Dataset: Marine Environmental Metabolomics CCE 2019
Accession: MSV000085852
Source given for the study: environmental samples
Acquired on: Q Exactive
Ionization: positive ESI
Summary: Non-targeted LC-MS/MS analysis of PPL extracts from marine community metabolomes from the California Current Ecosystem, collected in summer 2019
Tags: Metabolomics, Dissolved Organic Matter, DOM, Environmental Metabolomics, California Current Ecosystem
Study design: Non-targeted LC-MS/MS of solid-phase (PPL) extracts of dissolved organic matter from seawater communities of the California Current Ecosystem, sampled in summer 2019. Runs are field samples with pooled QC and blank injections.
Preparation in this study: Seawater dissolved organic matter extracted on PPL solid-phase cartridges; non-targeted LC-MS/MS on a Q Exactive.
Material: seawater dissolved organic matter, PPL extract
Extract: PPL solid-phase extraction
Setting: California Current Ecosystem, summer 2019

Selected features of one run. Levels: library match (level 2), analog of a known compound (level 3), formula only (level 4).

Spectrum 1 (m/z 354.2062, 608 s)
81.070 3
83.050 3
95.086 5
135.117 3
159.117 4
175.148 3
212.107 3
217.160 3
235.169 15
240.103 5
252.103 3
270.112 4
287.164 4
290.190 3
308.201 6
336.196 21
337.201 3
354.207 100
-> Composition C22H28NO3+; not identified further.
Assigned peaks: 81.070 C6H9+ | 83.050 C5H7O+ | 95.086 C7H11+ | 135.117 C10H15+ | 159.117 C12H15+ | 175.148 C13H19+ | 217.160 C15H21O+ | 235.169 C15H23O2+ | 240.103 C15H14NO2+ | 252.103 C16H14NO2+ | 308.201 C21H26NO+ loss of CH2O2 | 336.196 C22H26NO2+ loss of H2O | 354.207 precursor

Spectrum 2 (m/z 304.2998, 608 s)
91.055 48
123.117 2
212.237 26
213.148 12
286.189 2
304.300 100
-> [M]+ of C21H38N: Benzododecinium, CCCCCCCCCCCC[N+](C)(C)Cc1ccccc1, or an isomer much like it. Class: Benzene and substituted derivatives.
Candidates for C21H38N [M]+, with the chance of each: Benzododecinium, CCCCCCCCCCCC[N+](C)(C)Cc1ccccc1 93% | none of these 7%
Assigned peaks: 91.055 C7H7+ | 123.117 C9H15+ | 212.237 C14H30N+ loss of C7H8 | 304.300 precursor

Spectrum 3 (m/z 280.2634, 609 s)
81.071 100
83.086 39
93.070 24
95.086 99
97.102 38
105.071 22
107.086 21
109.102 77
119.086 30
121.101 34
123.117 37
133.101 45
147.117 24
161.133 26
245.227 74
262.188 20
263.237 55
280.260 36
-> Composition C18H34NO+; not identified further.
Assigned peaks: 81.071 C6H9+ | 83.086 C6H11+ | 93.070 C7H9+ | 95.086 C7H11+ | 97.102 C7H13+ | 105.071 C8H9+ | 107.086 C8H11+ | 109.102 C8H13+ | 119.086 C9H11+ | 121.101 C9H13+ | 123.117 C9H15+ | 133.101 C10H13+ | 147.117 C11H15+ | 245.227 C18H29+ loss of H2O + NH3 | 263.237 C18H31O+ loss of NH3

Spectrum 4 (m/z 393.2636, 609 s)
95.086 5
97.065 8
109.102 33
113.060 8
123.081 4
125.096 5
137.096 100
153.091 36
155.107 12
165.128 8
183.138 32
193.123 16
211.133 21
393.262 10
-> Composition C23H37O5+; not identified further.
Assigned peaks: 95.086 C7H11+ | 97.065 C6H9O+ | 109.102 C8H13+ | 113.060 C6H9O2+ | 123.081 C8H11O+ | 125.096 C8H13O+ | 137.096 C9H13O+ | 153.091 C9H13O2+ | 155.107 C9H15O2+ | 165.128 C11H17O+ | 183.138 C11H19O2+ | 193.123 C12H17O2+ | 211.133 C12H19O3+ | 393.262 precursor

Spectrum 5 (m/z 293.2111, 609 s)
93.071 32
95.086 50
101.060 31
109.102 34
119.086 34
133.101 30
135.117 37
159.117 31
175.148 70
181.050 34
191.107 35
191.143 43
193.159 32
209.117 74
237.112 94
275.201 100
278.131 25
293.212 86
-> Composition C18H29O3+; not identified further.
Assigned peaks: 93.071 C7H9+ | 95.086 C7H11+ | 101.060 C5H9O2+ | 109.102 C8H13+ | 119.086 C9H11+ | 133.101 C10H13+ | 135.117 C10H15+ | 159.117 C12H15+ | 175.148 C13H19+ | 191.107 C12H15O2+ | 191.143 C13H19O+ | 193.159 C13H21O+ | 209.117 C12H17O3+ loss of C6H12 | 275.201 C18H27O2+ loss of H2O | 293.212 precursor

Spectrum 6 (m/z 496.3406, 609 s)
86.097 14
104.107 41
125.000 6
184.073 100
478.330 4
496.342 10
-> LPC 16:0, C24H50NO7P, [M+H]+; lysophosphatidylcholine by its class-specific fragments.
Assigned peaks: 86.097 C5H12N+ | 104.107 C5H14NO+ | 125.000 C2H6O4P+ | 184.073 C5H15NO4P+ | 478.330 C24H49NO6P+ loss of H2O | 496.342 precursor

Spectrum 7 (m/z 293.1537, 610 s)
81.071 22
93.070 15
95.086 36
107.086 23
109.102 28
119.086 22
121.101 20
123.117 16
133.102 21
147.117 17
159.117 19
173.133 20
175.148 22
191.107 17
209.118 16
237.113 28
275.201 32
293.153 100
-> Composition C20H21O2+; not identified further. This ion alone may not settle the call.
Assigned peaks: 81.071 C6H9+ | 93.070 C7H9+ | 95.086 C7H11+ | 107.086 C8H11+ | 109.102 C8H13+ | 119.086 C9H11+ | 121.101 C9H13+ | 123.117 C9H15+ | 133.102 C10H13+ | 147.117 C11H15+ | 159.117 C12H15+ | 173.133 C13H17+ | 191.107 C12H15O2+ | 293.153 precursor

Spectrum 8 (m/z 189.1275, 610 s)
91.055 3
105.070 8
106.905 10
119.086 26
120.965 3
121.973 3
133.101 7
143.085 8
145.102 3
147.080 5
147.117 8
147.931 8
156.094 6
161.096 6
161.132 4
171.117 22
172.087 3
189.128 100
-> Likely formula C13H16O ([M+H]+, ion C13H17O+).
Assigned peaks: 91.055 C7H7+ loss of C6H10O | 105.070 C8H9+ loss of C5H8O | 119.086 C9H11+ loss of C4H6O | 133.101 C10H13+ loss of C3H4O | 143.085 C11H11+ loss of C2H6O | 147.080 C10H11O+ loss of C3H6 | 147.117 C11H15+ loss of C2H2O | 156.094 C12H12+• | 161.096 C11H13O+ loss of C2H4 | 161.132 C12H17+ loss of CO | 171.117 C13H15+ loss of H2O | 189.128 precursor

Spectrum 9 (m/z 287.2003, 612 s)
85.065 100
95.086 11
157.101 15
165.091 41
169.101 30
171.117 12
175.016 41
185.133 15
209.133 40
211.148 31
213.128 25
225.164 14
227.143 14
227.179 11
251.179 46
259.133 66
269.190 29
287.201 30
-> Composition C19H27O2+; not identified further.
Assigned peaks: 85.065 C5H9O+ | 95.086 C7H11+ | 165.091 C10H13O2+ | 169.101 C13H13+ | 171.117 C13H15+ | 185.133 C14H17+ | 209.133 C16H17+ loss of C3H10O2 | 211.148 C16H19+ loss of C3H8O2 | 213.128 C15H17O+ loss of C4H10O | 225.164 C17H21+ loss of C2H6O2 | 227.143 C16H19O+ loss of C3H8O | 251.179 C19H23+ loss of 2 H2O | 269.190 C19H25O+ loss of H2O | 287.201 precursor

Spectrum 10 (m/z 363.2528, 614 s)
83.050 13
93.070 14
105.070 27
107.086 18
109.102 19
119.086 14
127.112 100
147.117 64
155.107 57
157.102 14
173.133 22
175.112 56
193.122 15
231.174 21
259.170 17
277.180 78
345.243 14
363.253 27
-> Composition C22H35O4+; not identified further.
Assigned peaks: 83.050 C5H7O+ | 93.070 C7H9+ | 105.070 C8H9+ | 107.086 C8H11+ | 109.102 C8H13+ | 119.086 C9H11+ | 127.112 C8H15O+ | 147.117 C11H15+ | 155.107 C9H15O2+ | 173.133 C13H17+ | 175.112 C12H15O+ | 193.122 C12H17O2+ | 231.174 C16H23O+ | 259.170 C17H23O2+ | 277.180 C17H25O3+ loss of C5H10O | 345.243 C22H33O3+ loss of H2O | 363.253 precursor

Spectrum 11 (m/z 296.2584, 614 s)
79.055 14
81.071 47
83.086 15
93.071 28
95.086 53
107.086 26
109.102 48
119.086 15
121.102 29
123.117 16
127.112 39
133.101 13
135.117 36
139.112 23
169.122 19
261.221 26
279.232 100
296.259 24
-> Composition C18H34NO2+; not identified further.
Assigned peaks: 79.055 C6H7+ | 81.071 C6H9+ | 83.086 C6H11+ | 93.071 C7H9+ | 95.086 C7H11+ | 107.086 C8H11+ | 109.102 C8H13+ | 119.086 C9H11+ | 121.102 C9H13+ | 123.117 C9H15+ | 127.112 C8H15O+ | 133.101 C10H13+ | 135.117 C10H15+ | 139.112 C9H15O+ | 169.122 C10H17O2+ | 261.221 C18H29O+ loss of H2O + NH3 | 279.232 C18H31O2+ loss of NH3 | 296.259 precursor

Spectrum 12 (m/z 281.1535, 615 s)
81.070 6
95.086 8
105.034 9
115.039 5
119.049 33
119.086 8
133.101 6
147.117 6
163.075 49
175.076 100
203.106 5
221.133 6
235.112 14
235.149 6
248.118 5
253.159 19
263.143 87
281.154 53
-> Composition C19H21O2+; not identified further.
Assigned peaks: 81.070 C6H9+ | 95.086 C7H11+ | 105.034 C7H5O+ | 119.049 C8H7O+ | 119.086 C9H11+ | 133.101 C10H13+ | 147.117 C11H15+ | 163.075 C10H11O2+ | 175.076 C11H11O2+ | 203.106 C13H15O2+ loss of C6H6 | 221.133 C17H17+ loss of C2H4O2 | 235.112 C17H15O+ loss of C2H6O | 235.149 C18H19+ loss of CH2O2 | 253.159 C18H21O+ loss of CO | 263.143 C19H19O+ loss of H2O | 281.154 precursor

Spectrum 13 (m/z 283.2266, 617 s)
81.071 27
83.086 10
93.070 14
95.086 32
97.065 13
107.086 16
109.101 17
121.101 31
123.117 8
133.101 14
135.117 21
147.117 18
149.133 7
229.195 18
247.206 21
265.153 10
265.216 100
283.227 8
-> Level 3: related to FA 18:2;O, with -CH2 (-14.0157 Da). Likely C17H30O3, observed as [M+H]+. Most simply one CH2 fewer (demethylated form or lower homolog), position undetermined. The formula is firmer than the structure.
Assigned peaks: 81.071 C6H9+ | 83.086 C6H11+ | 93.070 C7H9+ | 95.086 C7H11+ | 97.065 C6H9O+ | 107.086 C8H11+ | 109.101 C8H13+ | 121.101 C9H13+ | 123.117 C9H15+ | 133.101 C10H13+ | 135.117 C10H15+ | 147.117 C11H15+ | 149.133 C11H17+ | 229.195 C17H25+ loss of 3 H2O | 247.206 C17H27O+ loss of 2 H2O | 265.216 C17H29O2+ loss of H2O | 283.227 precursor

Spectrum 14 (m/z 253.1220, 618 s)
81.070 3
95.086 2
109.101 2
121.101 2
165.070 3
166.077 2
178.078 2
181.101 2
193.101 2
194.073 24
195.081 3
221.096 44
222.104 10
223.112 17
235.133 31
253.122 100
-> Composition C17H17O2+; not identified further.
Assigned peaks: 81.070 C6H9+ | 95.086 C7H11+ | 121.101 C9H13+ | 165.070 C13H9+ loss of C4H8O2 | 181.101 C14H13+ loss of C3H4O2 | 193.101 C15H13+ loss of C2H4O2 | 194.073 C14H10O+• | 195.081 C14H11O+ loss of C3H6O | 221.096 C16H13O+ loss of CH4O | 222.104 C16H14O+• | 223.112 C16H15O+ loss of CH2O | 253.122 precursor

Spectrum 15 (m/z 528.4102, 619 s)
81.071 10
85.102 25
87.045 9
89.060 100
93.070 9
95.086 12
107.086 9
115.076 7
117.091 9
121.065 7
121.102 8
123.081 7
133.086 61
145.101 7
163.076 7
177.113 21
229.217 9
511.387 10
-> Likely formula C26H54O9 ([M+NH4]+, ion C26H58NO9+).
Candidates for C26H54O9 [M+NH4]+, with the chance of each: CCCCCCCCCCOCCOCCOCCOCCOCCOCCOCCOCCO 46% | CC(C)CCCCCCCOCCOCCOCCOCCOCCOCCOCCOCCO 5% | none of these 49%
Assigned peaks: 81.071 C6H9+ | 85.102 C6H13+ | 87.045 C4H7O2+ | 89.060 C4H9O2+ | 93.070 C7H9+ | 95.086 C7H11+ | 107.086 C8H11+ | 115.076 C6H11O2+ | 117.091 C6H13O2+ | 121.065 C8H9O+ | 121.102 C9H13+ | 123.081 C8H11O+ | 133.086 C6H13O3+ | 163.076 C10H11O2+ | 177.113 C8H17O4+ | 229.217 C14H29O2+ | 511.387 C26H55O9+ loss of NH3

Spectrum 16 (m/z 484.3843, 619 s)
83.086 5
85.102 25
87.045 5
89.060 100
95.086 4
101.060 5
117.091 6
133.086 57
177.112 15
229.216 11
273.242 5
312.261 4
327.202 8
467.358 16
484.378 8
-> Likely formula C24H50O8 ([M+NH4]+, ion C24H54NO8+).
Candidates for C24H50O8 [M+NH4]+, with the chance of each: CCCCCCCCCCOCCOCCOCCOCCOCCOCCOCCO 50% | none of these 50%
Assigned peaks: 83.086 C6H11+ | 85.102 C6H13+ | 87.045 C4H7O2+ | 89.060 C4H9O2+ | 95.086 C7H11+ | 101.060 C5H9O2+ | 117.091 C6H13O2+ | 133.086 C6H13O3+ | 177.112 C8H17O4+ | 229.216 C14H29O2+ | 327.202 C14H31O8+ | 467.358 C24H51O8+ loss of NH3

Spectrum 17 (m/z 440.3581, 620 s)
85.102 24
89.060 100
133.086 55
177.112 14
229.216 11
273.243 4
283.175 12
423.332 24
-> Likely formula C22H46O7 ([M+NH4]+, ion C22H50NO7+).
Candidates for C22H46O7 [M+NH4]+, with the chance of each: CCCCCCCCCCOCCOCCOCCOCCOCCOCCO 45% | CC(C)CCCCCCCOCCOCCOCCOCCOCCOCCO 6% | none of these 49%
Assigned peaks: 85.102 C6H13+ | 89.060 C4H9O2+ | 133.086 C6H13O3+ | 177.112 C8H17O4+ | 229.216 C14H29O2+ | 283.175 C12H27O7+ | 423.332 C22H47O7+ loss of NH3

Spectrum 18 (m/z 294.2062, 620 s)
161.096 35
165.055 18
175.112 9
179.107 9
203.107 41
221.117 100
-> Composition C17H28NO3+; not identified further. Class: Benzene and substituted derivatives.
Assigned peaks: 161.096 C11H13O+ | 165.055 C9H9O3+ | 175.112 C12H15O+ | 179.107 C11H15O2+ | 221.117 C13H17O3+ loss of C4H11N

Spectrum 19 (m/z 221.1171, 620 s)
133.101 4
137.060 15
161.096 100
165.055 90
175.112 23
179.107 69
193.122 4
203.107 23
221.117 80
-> Composition C13H17O3+; not identified further.
Assigned peaks: 133.101 C10H13+ loss of C3H4O3 | 137.060 C8H9O2+ loss of C5H8O | 161.096 C11H13O+ loss of C2H4O2 | 165.055 C9H9O3+ loss of C4H8 | 175.112 C12H15O+ loss of CH2O2 | 179.107 C11H15O2+ loss of C2H2O | 193.122 C12H17O2+ loss of CO | 203.107 C13H15O2+ loss of H2O | 221.117 precursor

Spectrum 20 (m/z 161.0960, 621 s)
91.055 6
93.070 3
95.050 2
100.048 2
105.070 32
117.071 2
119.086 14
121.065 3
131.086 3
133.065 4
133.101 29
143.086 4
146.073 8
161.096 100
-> Composition C11H13O+; not identified further. Co-elutes with 18, which gives this ion as a fragment: possibly formed in the source.
Assigned peaks: 91.055 C7H7+ loss of C4H6O | 93.070 C7H9+ loss of C4H4O | 95.050 C6H7O+ loss of C5H6 | 105.070 C8H9+ loss of C3H4O | 117.071 C9H9+ loss of C2H4O | 119.086 C9H11+ loss of C2H2O | 121.065 C8H9O+ loss of C3H4 | 131.086 C10H11+ loss of CH2O | 133.065 C9H9O+ loss of C2H4 | 133.101 C10H13+ loss of CO | 143.086 C11H11+ loss of H2O | 146.073 C10H10O+• | 161.096 precursor

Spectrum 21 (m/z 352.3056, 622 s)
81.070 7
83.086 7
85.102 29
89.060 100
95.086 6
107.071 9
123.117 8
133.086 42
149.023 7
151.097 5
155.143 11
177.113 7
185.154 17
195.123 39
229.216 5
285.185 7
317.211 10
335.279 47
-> Likely formula C18H38O5 ([M+NH4]+, ion C18H42NO5+).
Candidates for C18H38O5 [M+NH4]+, with the chance of each: 2-[2-[2-(2-decoxyethoxy)ethoxy]ethoxy]ethanol, CCCCCCCCCCOCCOCCOCCOCCO 37% | 2-[2-[2-[2-(8-methylnonoxy)ethoxy]ethoxy]ethoxy]ethanol, CC(C)CCCCCCCOCCOCCOCCOCCO 5% | none of these 58%
Assigned peaks: 81.070 C6H9+ | 83.086 C6H11+ | 85.102 C6H13+ | 95.086 C7H11+ | 107.071 C4H11O3+ | 123.117 C9H15+ | 151.097 C6H15O4+ | 155.143 C10H19O+ | 185.154 C11H21O2+ | 195.123 C8H19O5+ | 335.279 C18H39O5+ loss of NH3

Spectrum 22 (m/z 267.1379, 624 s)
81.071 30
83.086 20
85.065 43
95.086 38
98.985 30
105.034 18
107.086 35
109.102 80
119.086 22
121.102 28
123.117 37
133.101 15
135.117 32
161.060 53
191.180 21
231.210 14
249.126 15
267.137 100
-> Composition C18H19O2+; not identified further.
Assigned peaks: 81.071 C6H9+ | 83.086 C6H11+ | 85.065 C5H9O+ | 95.086 C7H11+ | 105.034 C7H5O+ | 107.086 C8H11+ | 109.102 C8H13+ | 119.086 C9H11+ | 121.102 C9H13+ | 133.101 C10H13+ | 135.117 C10H15+ | 161.060 C10H9O2+ | 267.137 precursor

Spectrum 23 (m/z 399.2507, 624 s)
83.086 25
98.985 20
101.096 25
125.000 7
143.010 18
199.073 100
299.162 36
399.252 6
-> [M+H]+ of C18H39O7P: Tri(butoxyethyl)phosphate, CCCCOCCOP(=O)(OCCOCCCC)OCCOCCCC. Class: Organic phosphoric acids and derivatives.
Candidates for C18H39O7P [M+H]+, with the chance of each: Tri(butoxyethyl)phosphate, CCCCOCCOP(=O)(OCCOCCCC)OCCOCCCC 90% | none of these 10%
Assigned peaks: 83.086 C6H11+ | 98.985 H4O4P+ | 101.096 C6H13O+ (piece *CCOCCCC) | 125.000 C2H6O4P+ | 143.010 C2H8O5P+ | 199.073 C6H16O5P+ | 399.252 precursor

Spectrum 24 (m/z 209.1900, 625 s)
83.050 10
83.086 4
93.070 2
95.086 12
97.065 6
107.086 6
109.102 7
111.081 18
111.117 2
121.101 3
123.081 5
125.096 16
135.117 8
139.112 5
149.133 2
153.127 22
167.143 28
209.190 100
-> Composition C14H25O+; not identified further.
Assigned peaks: 83.050 C5H7O+ | 83.086 C6H11+ | 93.070 C7H9+ | 95.086 C7H11+ | 97.065 C6H9O+ | 107.086 C8H11+ | 109.102 C8H13+ | 111.081 C7H11O+ loss of C7H14 | 111.117 C8H15+ loss of C6H10O | 121.101 C9H13+ loss of C5H12O | 123.081 C8H11O+ loss of C6H14 | 125.096 C8H13O+ loss of C6H12 | 135.117 C10H15+ loss of C4H10O | 139.112 C9H15O+ loss of C5H10 | 149.133 C11H17+ loss of C3H8O | 153.127 C10H17O+ loss of C4H8 | 167.143 C11H19O+ loss of C3H6 | 209.190 precursor

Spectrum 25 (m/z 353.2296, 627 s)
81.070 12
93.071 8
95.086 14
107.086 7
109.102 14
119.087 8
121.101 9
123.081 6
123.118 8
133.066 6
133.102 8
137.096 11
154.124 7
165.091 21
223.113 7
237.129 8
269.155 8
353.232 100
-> Composition C18H34NaO5+; not identified further. This ion alone may not settle the call.
Assigned peaks: 81.070 C6H9+ | 93.071 C7H9+ | 95.086 C7H11+ | 107.086 C8H11+ | 109.102 C8H13+ | 119.087 C9H11+ | 121.101 C9H13+ | 123.081 C8H11O+ | 123.118 C9H15+ | 133.066 C9H9O+ | 133.102 C10H13+ | 137.096 C9H13O+ | 165.091 C10H13O2+ | 353.232 precursor

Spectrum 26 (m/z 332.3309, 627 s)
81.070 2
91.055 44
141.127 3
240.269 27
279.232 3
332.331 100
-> [M]+ of C23H42N: Benzyl-dimethyl-tetradecylammonium, CCCCCCCCCCCCCC[N+](C)(C)Cc1ccccc1, or an isomer much like it.
Candidates for C23H42N [M]+, with the chance of each: Benzyl-dimethyl-tetradecylammonium, CCCCCCCCCCCCCC[N+](C)(C)Cc1ccccc1 96% | none of these 4%
Assigned peaks: 81.070 C6H9+ | 91.055 C7H7+ | 240.269 C16H34N+ loss of C7H8 | 332.331 precursor

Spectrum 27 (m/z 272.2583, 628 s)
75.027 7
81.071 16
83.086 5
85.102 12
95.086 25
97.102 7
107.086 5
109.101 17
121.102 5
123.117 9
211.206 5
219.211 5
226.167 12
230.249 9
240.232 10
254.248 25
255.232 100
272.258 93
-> [M+H]+ of C16H33NO2. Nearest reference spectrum Myristoyl Ethanolamide, OCCNC(=O)CCCCCCCCCCCCC; the fit is partial, so an isomer is as likely. Lipid shorthand: NAE 14:0. Chain, branch and double-bond positions are not determined.
Assigned peaks: 81.071 C6H9+ | 83.086 C6H11+ | 85.102 C6H13+ | 95.086 C7H11+ | 97.102 C7H13+ | 109.101 C8H13+ | 123.117 C9H15+ | 211.206 C14H27O+ loss of C2H7NO | 254.248 C16H32NO+ loss of H2O | 255.232 C16H31O2+ loss of NH3 | 272.258 precursor

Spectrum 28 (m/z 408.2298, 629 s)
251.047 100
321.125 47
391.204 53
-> Likely formula C22H31O4P ([M+NH4]+, ion C22H35NO4P+).
Assigned peaks: 251.047 C12H12O4P+ | 321.125 C17H22O4P+ loss of C5H13N | 391.204 C22H32O4P+ loss of NH3

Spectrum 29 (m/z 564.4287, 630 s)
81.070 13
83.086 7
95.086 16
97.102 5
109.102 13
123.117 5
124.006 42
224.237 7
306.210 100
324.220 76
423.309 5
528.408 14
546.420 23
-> Likely formula C30H61NO6S ([M+H]+, ion C30H62NO6S+).
Candidates for C30H61NO6S [M+H]+, with the chance of each: CCCCCCCCCCCCCC(O)C(=O)NC(CS(=O)(=O)O)C(O)CCCCCCCCCCCC 13% | none of these 87%
Assigned peaks: 81.070 C6H9+ | 83.086 C6H11+ | 95.086 C7H11+ | 97.102 C7H13+ | 109.102 C8H13+ | 123.117 C9H15+ | 124.006 C2H6NO3S+ | 306.210 C15H32NO3S+ | 546.420 C30H60NO5S+ loss of H2O
